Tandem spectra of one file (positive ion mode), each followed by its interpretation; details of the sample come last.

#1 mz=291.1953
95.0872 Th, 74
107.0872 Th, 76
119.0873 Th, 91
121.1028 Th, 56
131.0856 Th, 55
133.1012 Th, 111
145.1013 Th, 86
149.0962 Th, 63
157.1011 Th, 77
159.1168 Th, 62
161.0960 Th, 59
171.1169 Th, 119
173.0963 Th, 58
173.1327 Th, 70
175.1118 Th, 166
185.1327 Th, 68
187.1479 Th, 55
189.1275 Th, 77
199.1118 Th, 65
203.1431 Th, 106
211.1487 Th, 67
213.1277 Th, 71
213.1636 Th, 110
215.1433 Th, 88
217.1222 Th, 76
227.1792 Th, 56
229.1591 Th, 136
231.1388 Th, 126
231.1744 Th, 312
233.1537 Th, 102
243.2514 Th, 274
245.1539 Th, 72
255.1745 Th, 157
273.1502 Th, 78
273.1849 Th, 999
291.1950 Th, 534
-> C18H27O3+; most likely C18H26O3 as [M+H]+. No structure assigned. (p = 0.95). Eluted at 9.1 min.
Peak assignments: 131.0856 C10H11+; 133.1012 C10H13+; 145.1013 C11H13+; 149.0962 C10H13O+; 157.1011 C12H13+; 159.1168 C12H15+; 161.0960 C11H13O+; 171.1169 C13H15+; 173.0963 C12H13O+; 173.1327 C13H17+; 175.1118 C12H15O+; 185.1327 C14H17+; 187.1479 C14H19+; 189.1275 C13H17O+; 203.1431 C14H19O+ loss of C4H8O2; 211.1487 C16H19+ loss of C2H8O3; 213.1277 C15H17O+ loss of C3H10O2; 213.1636 C16H21+ loss of C2H6O3; 215.1433 C15H19O+ loss of C3H8O2; 217.1222 C14H17O2+ loss of C4H10O; 227.1792 C17H23+ loss of CH2O2 + H2O; 229.1591 C16H21O+ loss of C2H6O2; 231.1388 C15H19O2+ loss of C3H8O; 231.1744 C16H23O+ loss of C2H4O2; 233.1537 C15H21O2+ loss of C3H6O; 245.1539 C16H21O2+ loss of C2H6O; 255.1745 C18H23O+ loss of 2 H2O; 273.1849 C18H25O2+ loss of H2O; 291.1950 precursor

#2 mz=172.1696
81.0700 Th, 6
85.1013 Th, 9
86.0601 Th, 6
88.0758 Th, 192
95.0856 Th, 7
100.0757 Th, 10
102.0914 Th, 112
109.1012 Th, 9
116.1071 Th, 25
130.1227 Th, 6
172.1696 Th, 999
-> C10H22NO+; most likely C10H21NO as [M+H]+. No structure assigned. (p = 1.00). Eluted at 9.1 min.
Ranked candidates for C10H21NO [M+H]+: Decanamide, CCCCCCCCCC(N)=O 20%; none of these 80%
Peak assignments: 85.1013 C6H13+ loss of C4H9NO; 88.0758 C4H10NO+ loss of C6H12; 100.0757 C5H10NO+ loss of C5H12; 102.0914 C5H12NO+ loss of C5H10; 109.1012 C8H13+ loss of C2H9NO; 116.1071 C6H14NO+ loss of C4H8; 172.1696 precursor

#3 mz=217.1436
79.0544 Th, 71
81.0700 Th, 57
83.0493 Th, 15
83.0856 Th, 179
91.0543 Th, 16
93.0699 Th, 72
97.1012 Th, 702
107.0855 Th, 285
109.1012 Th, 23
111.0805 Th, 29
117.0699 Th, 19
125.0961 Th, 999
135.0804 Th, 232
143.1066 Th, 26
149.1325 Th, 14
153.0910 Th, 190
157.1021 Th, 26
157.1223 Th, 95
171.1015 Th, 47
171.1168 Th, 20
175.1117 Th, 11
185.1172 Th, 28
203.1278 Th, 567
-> C11H21O4+; most likely C11H20O4 as [M+H]+. No structure assigned. (p = 1.00). Eluted at 9.3 min.
Ranked candidates for C11H20O4 [M+H]+: Dimethyl azelate, COC(=O)CCCCCCCC(=O)OC 58%; 10-Methoxy-10-oxodecanoic acid, COC(=O)CCCCCCCCC(=O)O 4%; none of these 38%
Peak assignments: 79.0544 C6H7+; 81.0700 C6H9+; 83.0856 C6H11+; 93.0699 C7H9+; 97.1012 C7H13+; 107.0855 C8H11+; 125.0961 C8H13O+ loss of C3H8O3; 135.0804 C9H11O+ loss of C2H10O3; 153.0910 C9H13O2+ loss of C2H8O2; 157.1223 C9H17O2+ loss of C2H4O2; 171.1015 C9H15O3+ loss of C2H6O; 203.1278 C10H19O4+ loss of CH2

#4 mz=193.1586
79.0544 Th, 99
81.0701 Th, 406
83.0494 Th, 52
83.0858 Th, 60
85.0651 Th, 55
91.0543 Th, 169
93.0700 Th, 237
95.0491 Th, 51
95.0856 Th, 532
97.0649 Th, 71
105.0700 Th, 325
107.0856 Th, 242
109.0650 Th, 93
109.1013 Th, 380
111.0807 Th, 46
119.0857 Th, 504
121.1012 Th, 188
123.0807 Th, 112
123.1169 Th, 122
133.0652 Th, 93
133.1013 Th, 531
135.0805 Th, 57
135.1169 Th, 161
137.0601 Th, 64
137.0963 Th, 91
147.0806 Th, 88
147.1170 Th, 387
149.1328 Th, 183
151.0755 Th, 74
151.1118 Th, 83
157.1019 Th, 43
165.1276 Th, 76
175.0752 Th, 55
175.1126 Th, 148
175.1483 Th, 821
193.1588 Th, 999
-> The ion is C13H21O+. Possibly formed in the source. (p = 1.00). Eluted at 9.4 min.
Peak assignments: 79.0544 C6H7+; 81.0701 C6H9+; 83.0494 C5H7O+; 83.0858 C6H11+; 85.0651 C5H9O+; 91.0543 C7H7+; 93.0700 C7H9+; 95.0491 C6H7O+ loss of C7H14; 95.0856 C7H11+ loss of C6H10O; 97.0649 C6H9O+ loss of C7H12; 105.0700 C8H9+ loss of C5H12O; 107.0856 C8H11+ loss of C5H10O; 109.0650 C7H9O+ loss of C6H12; 109.1013 C8H13+ loss of C5H8O; 111.0807 C7H11O+ loss of C6H10; 119.0857 C9H11+ loss of C4H10O; 121.1012 C9H13+ loss of C4H8O; 123.0807 C8H11O+ loss of C5H10; 123.1169 C9H15+ loss of C4H6O; 133.1013 C10H13+ loss of C3H8O; 135.0805 C9H11O+ loss of C4H10; 135.1169 C10H15+ loss of C3H6O; 137.0963 C9H13O+ loss of C4H8; 147.1170 C11H15+ loss of C2H6O; 149.1328 C11H17+ loss of C2H4O; 151.1118 C10H15O+ loss of C3H6; 165.1276 C11H17O+ loss of C2H4; 175.1483 C13H19+ loss of H2O; 193.1588 precursor

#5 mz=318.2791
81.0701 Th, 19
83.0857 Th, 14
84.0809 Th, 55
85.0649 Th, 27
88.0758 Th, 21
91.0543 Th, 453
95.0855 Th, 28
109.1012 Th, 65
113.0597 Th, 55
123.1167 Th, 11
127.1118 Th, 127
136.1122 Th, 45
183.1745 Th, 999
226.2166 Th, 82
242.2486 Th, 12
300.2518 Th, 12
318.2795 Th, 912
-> The ion is C21H36NO+. Likely class: Benzene and substituted derivatives. (p = 1.00). Eluted at 9.1 min.
Peak assignments: 84.0809 C5H10N+; 91.0543 C7H7+; 109.1012 C8H13+; 127.1118 C8H15O+; 136.1122 C9H14N+; 183.1745 C12H23O+; 226.2166 C14H28NO+ loss of C7H8; 318.2795 precursor

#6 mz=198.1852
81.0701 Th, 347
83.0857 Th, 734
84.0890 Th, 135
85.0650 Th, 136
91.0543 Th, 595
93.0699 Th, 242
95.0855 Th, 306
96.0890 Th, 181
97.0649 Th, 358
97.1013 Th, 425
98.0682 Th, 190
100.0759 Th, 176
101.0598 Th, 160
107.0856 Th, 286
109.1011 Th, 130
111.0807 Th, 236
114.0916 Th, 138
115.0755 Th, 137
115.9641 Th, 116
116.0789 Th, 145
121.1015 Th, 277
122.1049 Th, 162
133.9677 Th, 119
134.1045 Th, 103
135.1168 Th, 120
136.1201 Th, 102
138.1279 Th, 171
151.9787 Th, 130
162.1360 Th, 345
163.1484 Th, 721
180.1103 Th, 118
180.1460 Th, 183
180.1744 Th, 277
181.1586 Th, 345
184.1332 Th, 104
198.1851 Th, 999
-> The ion is C12H24NO+. (p = 0.95). Eluted at 9.1 min.
Peak assignments: 81.0701 C6H9+; 83.0857 C6H11+; 85.0650 C5H9O+; 91.0543 C7H7+; 93.0699 C7H9+; 95.0855 C7H11+; 97.0649 C6H9O+; 97.1013 C7H13+; 100.0759 C5H10NO+ loss of C7H14; 107.0856 C8H11+ loss of C4H13NO; 109.1011 C8H13+ loss of C4H11NO; 111.0807 C7H11O+ loss of C5H13N; 114.0916 C6H12NO+ loss of C6H12; 121.1015 C9H13+ loss of C3H11NO; 135.1168 C10H15+ loss of C2H9NO; 138.1279 C9H16N+ loss of C3H8O; 163.1484 C12H19+ loss of H2O + NH3; 180.1744 C12H22N+ loss of H2O; 181.1586 C12H21O+ loss of NH3; 198.1851 precursor

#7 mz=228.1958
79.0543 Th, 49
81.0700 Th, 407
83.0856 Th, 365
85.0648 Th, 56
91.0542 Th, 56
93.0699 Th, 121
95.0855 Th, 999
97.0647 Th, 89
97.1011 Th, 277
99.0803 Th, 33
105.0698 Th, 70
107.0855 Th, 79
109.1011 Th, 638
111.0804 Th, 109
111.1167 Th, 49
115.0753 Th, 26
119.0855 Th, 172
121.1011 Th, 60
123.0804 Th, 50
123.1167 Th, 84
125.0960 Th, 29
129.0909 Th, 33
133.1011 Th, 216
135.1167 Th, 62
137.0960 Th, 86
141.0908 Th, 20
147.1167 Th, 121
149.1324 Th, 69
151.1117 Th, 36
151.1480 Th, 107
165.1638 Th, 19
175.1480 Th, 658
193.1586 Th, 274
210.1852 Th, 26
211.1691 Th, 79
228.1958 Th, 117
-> The ion is C13H26NO2+. (p = 1.00). Eluted at 9.4 min.
Peak assignments: 79.0543 C6H7+; 81.0700 C6H9+; 83.0856 C6H11+; 85.0648 C5H9O+; 91.0542 C7H7+; 93.0699 C7H9+; 95.0855 C7H11+; 97.0647 C6H9O+; 97.1011 C7H13+; 105.0698 C8H9+; 107.0855 C8H11+; 109.1011 C8H13+; 111.0804 C7H11O+; 111.1167 C8H15+; 119.0855 C9H11+; 121.1011 C9H13+; 123.0804 C8H11O+; 123.1167 C9H15+; 133.1011 C10H13+ loss of C3H13NO2; 135.1167 C10H15+ loss of C3H11NO2; 147.1167 C11H15+ loss of C2H11NO2; 149.1324 C11H17+ loss of C2H9NO2; 151.1480 C11H19+ loss of C2H7NO2; 175.1480 C13H19+ loss of 2 H2O + NH3; 193.1586 C13H21O+ loss of H2O + NH3; 211.1691 C13H23O2+ loss of NH3; 228.1958 precursor

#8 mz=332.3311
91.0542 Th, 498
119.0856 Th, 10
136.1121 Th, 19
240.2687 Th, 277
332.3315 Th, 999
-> [M]+ of C23H42N: Benzyl-dimethyl-tetradecylammonium, CCCCCCCCCCCCCC[N+](C)(C)Cc1ccccc1, or an isomer much like it. (p = 0.99). Eluted at 9.1 min.
Ranked candidates for C23H42N [M]+: Benzyl-dimethyl-tetradecylammonium, CCCCCCCCCCCCCC[N+](C)(C)Cc1ccccc1 99%; none of these 1%
Peak assignments: 91.0542 C7H7+; 240.2687 C16H34N+ loss of C7H8; 332.3315 precursor

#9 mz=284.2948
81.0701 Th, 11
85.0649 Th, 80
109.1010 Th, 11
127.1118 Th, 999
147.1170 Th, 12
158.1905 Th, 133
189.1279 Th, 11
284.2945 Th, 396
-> The ion is C18H38NO+. (p = 0.99). Eluted at 9.1 min.
Peak assignments: 85.0649 C5H9O+; 127.1118 C8H15O+; 158.1905 C10H24N+; 284.2945 precursor

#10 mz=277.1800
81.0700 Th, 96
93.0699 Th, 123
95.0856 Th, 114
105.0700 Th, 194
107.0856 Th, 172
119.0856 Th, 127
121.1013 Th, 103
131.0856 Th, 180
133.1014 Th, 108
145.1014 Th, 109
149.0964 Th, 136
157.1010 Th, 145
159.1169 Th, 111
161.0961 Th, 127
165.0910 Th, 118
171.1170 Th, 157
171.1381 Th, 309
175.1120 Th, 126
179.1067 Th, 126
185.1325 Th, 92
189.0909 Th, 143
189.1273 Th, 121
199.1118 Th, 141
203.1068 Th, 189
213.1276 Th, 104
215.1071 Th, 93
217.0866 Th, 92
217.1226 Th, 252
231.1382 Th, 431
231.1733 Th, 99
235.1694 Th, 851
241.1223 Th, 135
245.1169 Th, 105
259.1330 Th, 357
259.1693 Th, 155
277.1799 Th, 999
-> The ion is C17H25O3+. (p = 1.00). Eluted at 9.1 min.
Peak assignments: 81.0700 C6H9+; 93.0699 C7H9+; 95.0856 C7H11+; 105.0700 C8H9+; 107.0856 C8H11+; 119.0856 C9H11+; 121.1013 C9H13+; 131.0856 C10H11+; 133.1014 C10H13+; 145.1014 C11H13+; 149.0964 C10H13O+; 157.1010 C12H13+; 159.1169 C12H15+; 161.0961 C11H13O+; 165.0910 C10H13O2+; 171.1170 C13H15+; 171.1381 C10H19O2+; 175.1120 C12H15O+; 179.1067 C11H15O2+ loss of C6H10O; 185.1325 C14H17+ loss of C3H8O3; 189.0909 C12H13O2+ loss of C5H12O; 189.1273 C13H17O+ loss of C4H8O2; 199.1118 C14H15O+ loss of C3H10O2; 203.1068 C13H15O2+ loss of C4H10O; 213.1276 C15H17O+ loss of C2H8O2; 215.1071 C14H15O2+ loss of C3H10O; 217.1226 C14H17O2+ loss of C3H8O; 231.1382 C15H19O2+ loss of C2H6O; 235.1694 C15H23O2+ loss of C2H2O; 259.1693 C17H23O2+ loss of H2O; 277.1799 precursor

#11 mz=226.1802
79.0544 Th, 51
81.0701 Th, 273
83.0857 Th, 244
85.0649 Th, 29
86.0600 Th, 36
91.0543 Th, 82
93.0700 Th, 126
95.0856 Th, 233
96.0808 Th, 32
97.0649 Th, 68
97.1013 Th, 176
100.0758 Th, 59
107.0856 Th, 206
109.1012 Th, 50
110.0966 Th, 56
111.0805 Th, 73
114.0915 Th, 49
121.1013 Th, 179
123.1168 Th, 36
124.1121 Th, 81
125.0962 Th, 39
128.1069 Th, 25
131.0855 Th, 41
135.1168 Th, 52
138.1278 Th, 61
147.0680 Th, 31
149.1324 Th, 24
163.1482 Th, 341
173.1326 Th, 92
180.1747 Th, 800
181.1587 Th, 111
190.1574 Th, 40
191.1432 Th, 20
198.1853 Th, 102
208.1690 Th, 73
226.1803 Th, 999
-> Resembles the [M+H-H2O]+ spectrum of Brassylic acid (O=C(O)CCCCCCCCCCCC(=O)O, m/z 227.1642); the precursor differs by +HN -O. That gives C13H24NO2+. Likely change: O replaced by NH (such as acid to amide). Treat the relationship as a lead only. Eluted at 9.1 min.
Peak assignments: 79.0544 C6H7+; 81.0701 C6H9+; 83.0857 C6H11+; 85.0649 C5H9O+; 91.0543 C7H7+; 93.0700 C7H9+; 95.0856 C7H11+; 96.0808 C6H10N+; 97.0649 C6H9O+; 97.1013 C7H13+; 100.0758 C5H10NO+; 107.0856 C8H11+; 109.1012 C8H13+; 110.0966 C7H12N+; 111.0805 C7H11O+; 114.0915 C6H12NO+; 121.1013 C9H13+; 123.1168 C9H15+; 124.1121 C8H14N+; 125.0962 C8H13O+; 128.1069 C7H14NO+ loss of C6H10O; 131.0855 C10H11+ loss of C3H13NO2; 135.1168 C10H15+ loss of C3H9NO2; 138.1278 C9H16N+ loss of C4H8O2; 149.1324 C11H17+ loss of C2H7NO2; 163.1482 C12H19+ loss of CH5NO2; 173.1326 C13H17+ loss of 2 H2O + NH3; 180.1747 C12H22N+ loss of CH2O2; 181.1587 C12H21O+ loss of CH3NO; 191.1432 C13H19O+ loss of H2O + NH3; 208.1690 C13H22NO+ loss of H2O; 226.1803 precursor

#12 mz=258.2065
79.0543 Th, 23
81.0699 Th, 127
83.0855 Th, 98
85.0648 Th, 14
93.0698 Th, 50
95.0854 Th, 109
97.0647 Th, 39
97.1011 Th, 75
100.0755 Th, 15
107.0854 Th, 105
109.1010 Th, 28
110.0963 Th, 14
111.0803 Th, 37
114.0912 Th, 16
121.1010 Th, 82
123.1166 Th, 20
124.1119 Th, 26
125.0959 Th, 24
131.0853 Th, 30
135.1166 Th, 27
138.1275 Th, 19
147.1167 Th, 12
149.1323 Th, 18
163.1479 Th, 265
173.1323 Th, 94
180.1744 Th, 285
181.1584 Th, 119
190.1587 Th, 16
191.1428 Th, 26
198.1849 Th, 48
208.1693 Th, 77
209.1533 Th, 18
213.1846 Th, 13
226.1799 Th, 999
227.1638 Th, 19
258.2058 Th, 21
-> C14H28NO3+; most likely C14H27NO3 as [M+H]+. No structure assigned. Likely class: Fatty Acyls. (p = 0.99). Eluted at 9.1 min.
Ranked candidates for C14H27NO3 [M+H]+: COC(=O)CCCCCCCCCCCC(N)=O (in silico) 9%; 14-amino-14-oxotetradecanoic acid, NC(=O)CCCCCCCCCCCCC(=O)O (in silico) 3%; none of these 88%
Peak assignments: 81.0699 C6H9+; 83.0855 C6H11+; 93.0698 C7H9+; 95.0854 C7H11+; 97.1011 C7H13+; 107.0854 C8H11+; 121.1010 C9H13+; 163.1479 C12H19+ loss of C2H9NO3; 173.1323 C13H17+ loss of CH11NO3; 180.1744 C12H22N+ loss of C2H6O3; 181.1584 C12H21O+ loss of C2H7NO2; 198.1849 C12H24NO+ loss of C2H4O2; 208.1693 C13H22NO+ loss of CH6O2; 226.1799 C13H24NO2+ loss of CH4O; 258.2058 precursor

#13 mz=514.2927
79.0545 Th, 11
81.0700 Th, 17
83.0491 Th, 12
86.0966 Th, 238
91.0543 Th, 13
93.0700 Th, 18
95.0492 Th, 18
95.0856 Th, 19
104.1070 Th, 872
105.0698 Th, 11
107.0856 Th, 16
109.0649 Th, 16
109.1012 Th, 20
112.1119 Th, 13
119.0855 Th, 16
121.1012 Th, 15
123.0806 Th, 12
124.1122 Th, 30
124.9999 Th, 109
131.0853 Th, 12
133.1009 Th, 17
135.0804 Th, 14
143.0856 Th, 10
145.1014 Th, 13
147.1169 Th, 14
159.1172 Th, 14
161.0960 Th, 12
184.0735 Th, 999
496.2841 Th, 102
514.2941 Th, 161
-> Lipid: LPC 18:5 (C26H44NO7P, [M+H]+). Eluted at 9.4 min.
Peak assignments: 86.0966 C5H12N+; 104.1070 C5H14NO+; 124.9999 C2H6O4P+; 184.0735 C5H15NO4P+; 514.2941 precursor

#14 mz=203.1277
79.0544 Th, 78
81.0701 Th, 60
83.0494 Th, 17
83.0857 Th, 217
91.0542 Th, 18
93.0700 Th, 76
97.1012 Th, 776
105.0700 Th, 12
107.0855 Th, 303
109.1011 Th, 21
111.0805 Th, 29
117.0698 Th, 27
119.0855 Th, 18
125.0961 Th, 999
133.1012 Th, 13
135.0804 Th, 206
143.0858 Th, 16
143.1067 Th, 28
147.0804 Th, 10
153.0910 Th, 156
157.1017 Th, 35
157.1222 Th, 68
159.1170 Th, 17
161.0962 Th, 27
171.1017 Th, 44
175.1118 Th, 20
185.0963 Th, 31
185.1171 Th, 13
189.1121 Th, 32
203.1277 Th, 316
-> The ion is C10H19O4+. Possibly formed in the source. (p = 1.00). Eluted at 9.3 min.
Peak assignments: 79.0544 C6H7+; 81.0701 C6H9+; 83.0857 C6H11+; 93.0700 C7H9+; 97.1012 C7H13+; 107.0855 C8H11+ loss of C2H8O4; 125.0961 C8H13O+ loss of C2H6O3; 135.0804 C9H11O+ loss of CH8O3; 153.0910 C9H13O2+ loss of CH6O2; 157.1222 C9H17O2+ loss of CH2O2; 171.1017 C9H15O3+ loss of CH4O; 203.1277 precursor

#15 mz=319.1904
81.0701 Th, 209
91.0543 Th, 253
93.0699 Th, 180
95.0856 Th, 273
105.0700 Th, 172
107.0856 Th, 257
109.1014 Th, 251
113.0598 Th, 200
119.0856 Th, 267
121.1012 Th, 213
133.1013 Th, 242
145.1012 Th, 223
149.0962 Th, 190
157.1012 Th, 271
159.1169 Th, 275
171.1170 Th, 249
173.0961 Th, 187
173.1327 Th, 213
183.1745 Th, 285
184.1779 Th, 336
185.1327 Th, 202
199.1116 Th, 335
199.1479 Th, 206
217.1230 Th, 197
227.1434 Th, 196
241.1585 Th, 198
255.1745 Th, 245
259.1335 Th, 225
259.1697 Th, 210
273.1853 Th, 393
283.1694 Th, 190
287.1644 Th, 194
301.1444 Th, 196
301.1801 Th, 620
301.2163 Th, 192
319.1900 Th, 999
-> The ion is C19H27O4+. (p = 1.00). Eluted at 9.2 min.
Peak assignments: 81.0701 C6H9+; 91.0543 C7H7+; 93.0699 C7H9+; 95.0856 C7H11+; 105.0700 C8H9+; 107.0856 C8H11+; 109.1014 C8H13+; 113.0598 C6H9O2+; 119.0856 C9H11+; 121.1012 C9H13+; 133.1013 C10H13+; 145.1012 C11H13+; 149.0962 C10H13O+; 157.1012 C12H13+; 159.1169 C12H15+; 171.1170 C13H15+; 173.0961 C12H13O+; 173.1327 C13H17+; 183.1745 C12H23O+; 185.1327 C14H17+; 199.1116 C14H15O+; 199.1479 C15H19+; 217.1230 C14H17O2+; 227.1434 C16H19O+ loss of C3H8O3; 241.1585 C17H21O+ loss of C2H6O3; 255.1745 C18H23O+ loss of CH2O2 + H2O; 259.1335 C16H19O3+ loss of C3H8O; 259.1697 C17H23O2+ loss of C2H4O2; 273.1853 C18H25O2+ loss of CH2O2; 283.1694 C19H23O2+ loss of 2 H2O; 287.1644 C18H23O3+ loss of CH4O; 301.1801 C19H25O3+ loss of H2O; 319.1900 precursor

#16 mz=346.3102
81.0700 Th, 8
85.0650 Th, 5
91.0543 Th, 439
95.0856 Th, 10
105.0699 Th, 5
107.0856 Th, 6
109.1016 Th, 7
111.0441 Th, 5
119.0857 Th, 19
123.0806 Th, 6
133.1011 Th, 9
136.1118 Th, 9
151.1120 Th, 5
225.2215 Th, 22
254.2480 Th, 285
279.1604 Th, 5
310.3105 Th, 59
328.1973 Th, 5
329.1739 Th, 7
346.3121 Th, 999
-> C23H40NO+; most likely C23H40NO as [M]+. No structure assigned. (p = 0.87). Eluted at 9.3 min.
Ranked candidates for C23H40NO [M]+: CC(=O)CCCCCCCCCCCC[N+](C)(C)Cc1ccccc1 6%; CCCCCCCCCCCC(=O)CC[N+](C)(C)Cc1ccccc1 (in silico) 4%; CCCCCCCCC(=O)CCCCC[N+](C)(C)Cc1ccccc1 (in silico) 3%; none of these 87%
Peak assignments: 91.0543 C7H7+; 119.0857 C9H11+; 225.2215 C15H29O+; 254.2480 C16H32NO+ loss of C7H8; 346.3121 precursor

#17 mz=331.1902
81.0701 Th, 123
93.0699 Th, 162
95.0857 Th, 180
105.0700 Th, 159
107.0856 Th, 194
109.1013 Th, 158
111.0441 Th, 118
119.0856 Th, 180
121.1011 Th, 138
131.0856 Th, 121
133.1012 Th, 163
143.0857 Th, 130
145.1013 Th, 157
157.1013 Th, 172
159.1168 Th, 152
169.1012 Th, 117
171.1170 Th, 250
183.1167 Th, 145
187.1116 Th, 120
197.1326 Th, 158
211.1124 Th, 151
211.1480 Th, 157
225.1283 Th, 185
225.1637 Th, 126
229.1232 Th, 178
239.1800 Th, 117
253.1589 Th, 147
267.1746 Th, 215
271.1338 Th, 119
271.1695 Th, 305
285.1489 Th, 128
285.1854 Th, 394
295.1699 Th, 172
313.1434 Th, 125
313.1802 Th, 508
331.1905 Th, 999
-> The ion is C20H27O4+. (p = 1.00). Eluted at 9.2 min.
Peak assignments: 81.0701 C6H9+; 93.0699 C7H9+; 95.0857 C7H11+; 105.0700 C8H9+; 107.0856 C8H11+; 109.1013 C8H13+; 111.0441 C6H7O2+; 119.0856 C9H11+; 121.1011 C9H13+; 131.0856 C10H11+; 133.1012 C10H13+; 143.0857 C11H11+; 145.1013 C11H13+; 157.1013 C12H13+; 159.1168 C12H15+; 169.1012 C13H13+; 171.1170 C13H15+; 183.1167 C14H15+; 187.1116 C13H15O+; 197.1326 C15H17+; 211.1124 C15H15O+; 211.1480 C16H19+; 225.1283 C16H17O+; 225.1637 C17H21+; 229.1232 C15H17O2+; 239.1800 C18H23+ loss of C2H4O4; 253.1589 C18H21O+ loss of C2H6O3; 267.1746 C19H23O+ loss of CH2O2 + H2O; 271.1338 C17H19O3+ loss of C3H8O; 271.1695 C18H23O2+ loss of C2H4O2; 285.1489 C18H21O3+ loss of C2H6O; 285.1854 C19H25O2+ loss of CH2O2; 295.1699 C20H23O2+ loss of 2 H2O; 313.1802 C20H25O3+ loss of H2O; 331.1905 precursor

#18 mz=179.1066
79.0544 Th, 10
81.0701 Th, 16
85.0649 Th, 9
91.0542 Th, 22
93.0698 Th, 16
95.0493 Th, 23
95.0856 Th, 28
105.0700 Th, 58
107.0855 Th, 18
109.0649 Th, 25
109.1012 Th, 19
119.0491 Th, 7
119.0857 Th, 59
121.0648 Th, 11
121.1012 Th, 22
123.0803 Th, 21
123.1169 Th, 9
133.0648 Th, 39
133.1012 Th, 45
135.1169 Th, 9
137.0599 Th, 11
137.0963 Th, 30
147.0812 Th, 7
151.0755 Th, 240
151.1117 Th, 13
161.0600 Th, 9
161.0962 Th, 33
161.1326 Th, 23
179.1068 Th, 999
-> C11H15O2+; most likely C11H14O2 as [M+H]+. No structure assigned. (p = 0.85). Eluted at 9.1 min.
Peak assignments: 79.0544 C6H7+; 81.0701 C6H9+ loss of C5H6O2; 91.0542 C7H7+ loss of C4H8O2; 93.0698 C7H9+ loss of C4H6O2; 95.0493 C6H7O+ loss of C5H8O; 95.0856 C7H11+ loss of C4H4O2; 105.0700 C8H9+ loss of C3H6O2; 107.0855 C8H11+ loss of C3H4O2; 109.0649 C7H9O+ loss of C4H6O; 109.1012 C8H13+ loss of C3H2O2; 119.0857 C9H11+ loss of C2H4O2; 121.0648 C8H9O+ loss of C3H6O; 121.1012 C9H13+ loss of C2H2O2; 123.0803 C8H11O+ loss of C3H4O; 133.0648 C9H9O+ loss of C2H6O; 133.1012 C10H13+ loss of CH2O2; 137.0599 C8H9O2+ loss of C3H6; 137.0963 C9H13O+ loss of C2H2O; 151.0755 C9H11O2+ loss of C2H4; 151.1117 C10H15O+ loss of CO; 161.0962 C11H13O+ loss of H2O; 179.1068 precursor

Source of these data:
Source given for the study: environmental samples
Instrument: Q Exactive
Preparation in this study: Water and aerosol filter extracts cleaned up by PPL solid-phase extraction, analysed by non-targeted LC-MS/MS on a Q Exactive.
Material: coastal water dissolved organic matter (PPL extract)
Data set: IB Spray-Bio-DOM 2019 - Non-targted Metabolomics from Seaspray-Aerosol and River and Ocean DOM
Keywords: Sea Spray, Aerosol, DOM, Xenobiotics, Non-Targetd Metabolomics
